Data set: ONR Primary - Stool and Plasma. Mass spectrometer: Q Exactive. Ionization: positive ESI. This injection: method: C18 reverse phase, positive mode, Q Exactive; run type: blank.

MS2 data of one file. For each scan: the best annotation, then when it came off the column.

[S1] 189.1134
66.035 3 C4H4N+
107.061 24 C6H7N2+
109.909 3
147.092 4 C9H11N2+
148.087 32 C8H10N3+
149.071 4
162.102 3 C9H12N3+
172.087 22 C10H10N3+
173.106 3
189.114 100 precursor
[S2] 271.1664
89.916 8
103.895 6
124.087 35 C6H10N3+
148.087 33 C8H10N3+
176.963 7
189.113 19 C10H13N4+
230.140 51 C12H16N5+
254.248 31
262.084 8
271.167 100 precursor
[S3] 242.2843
57.071 23 C4H9+
71.086 24 C5H11+
92.053 3
130.159 15 C8H20N+
220.084 3
242.284 100 precursor
[S4] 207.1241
58.066 10 C3H8N+
80.948 12
83.061 21 C4H7N2+
115.964 21
124.087 27 C6H10N3+
148.087 31 C8H10N3+
165.114 100 C8H13N4+
166.097 33 C8H12N3O+
190.098 7 C10H12N3O+
207.124 34 precursor
[S5] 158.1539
55.935 3
57.071 11 C4H9+
76.934 3
102.092 39 C5H12NO+
117.960 6
125.003 3
128.951 3
135.970 3
146.961 3
158.154 100 precursor
[S6] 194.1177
58.066 19 C3H8N+
95.050 21 C6H7O+
111.969 5
121.028 3 C7H5O2+
129.979 5
135.044 61 C8H7O2+
136.047 5
149.060 7 C9H9O2+
167.070 31
194.118 100 precursor
[S7] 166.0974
83.061 19 C4H7N2+
84.045 12 C4H6NO+
107.061 6 C6H7N2+
115.965 12
124.087 100 C6H10N3+
125.071 10 C6H9N2O+
125.082 18
148.087 18 C8H10N3+
149.071 22 C8H9N2O+
166.097 81 precursor
[S8] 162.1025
118.861 3
122.072 5 C6H8N3+
122.084 6 C7H10N2+•
135.091 4 C8H11N2+
147.079 4 C8H9N3+•
162.102 100 precursor
[S9] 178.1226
58.066 22 C3H8N+
91.055 10 C7H7+
119.049 49 C8H7O+
141.818 6
145.818 5
155.974 6
178.123 100 precursor
[S10] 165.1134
83.061 39 C4H7N2+
84.045 4
107.061 17 C6H7N2+
123.092 9 C7H11N2+
124.087 100 C6H10N3+
125.071 10
125.082 14 C5H9N4+
147.092 5
148.087 40 C8H10N3+
165.113 55 precursor

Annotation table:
S1 (189.1134): Composition C10H13N4+; not identified further. Elutes at 11.77 min.
S2 (271.1664): Composition C14H19N6+; not identified further. This ion alone may not settle the call. Elutes at 11.85 min.
S3 (242.2843): Composition C16H36N+; not identified further. Class: Organonitrogen compounds. (p = 1.00). Elutes at 5.35 min.
S4 (207.1241): Composition C10H15N4O+; not identified further. (p = 0.95). Elutes at 11.77 min.
S5 (158.1539): Ion C9H20NO+, likely [M+H]+ of C9H19NO; structure open. Elutes at 4.60 min.
S6 (194.1177): Composition C11H16NO2+; not identified further. Elutes at 5.59 min.
S7 (166.0974): Ion C8H12N3O+, likely [M+H]+ of C8H11N3O; structure open. Elutes at 11.74 min.
Candidates for C8H11N3O [M+H]+, with the chance of each: N-(2,5-dimethylpyrimidin-4-yl)acetamide, CC(=O)Nc1nc(C)ncc1C (in silico), p=5%; N-(4,6-dimethylpyrimidin-2-yl)acetamide, CC(=O)Nc1nc(C)cc(C)n1, p=4%; CC(=O)Nc1cnc(C)nc1C (in silico), p=3%; not listed, p=88%
S8 (162.1025): Ion C9H12N3+, likely [M+H]+ of C9H11N3; structure open. (p = 0.94). Elutes at 11.75 min.
Candidates for C9H11N3 [M+H]+, with the chance of each: 5,6-dimethyl-1H-benzimidazol-2-amine, Cc1cc2nc(N)[nH]c2cc1C, p=15%; 2-[(4,6-dimethyl-2-pyridinyl)amino]acetonitrile, Cc1cc(C)nc(NCC#N)c1, p=4%; 6-ethyl-2,3-dihydropyrido[2,3-b]pyrazine, CCc1ccc2c(n1)=NCCN=2, p=3%; not listed, p=78%
S9 (178.1226): Composition C11H16NO+; not identified further. (p = 1.00). Elutes at 0.08 min.
Candidates for C11H16NO [M]+, with the chance of each: (3-formylphenyl)methyl-trimethylazanium, C[N+](C)(C)Cc1cccc(C=O)c1, p=34%; (2-formylphenyl)methyl-trimethylazanium, C[N+](C)(C)Cc1ccccc1C=O, p=27%; trimethyl(phenacyl)azanium, C[N+](C)(C)CC(=O)c1ccccc1, p=16%; (4-formylphenyl)methyl-trimethylazanium, C[N+](C)(C)Cc1ccc(C=O)cc1, p=4%; not listed, p=19%
S10 (165.1134): Composition C8H13N4+; not identified further. (p = 1.00). Elutes at 11.78 min.
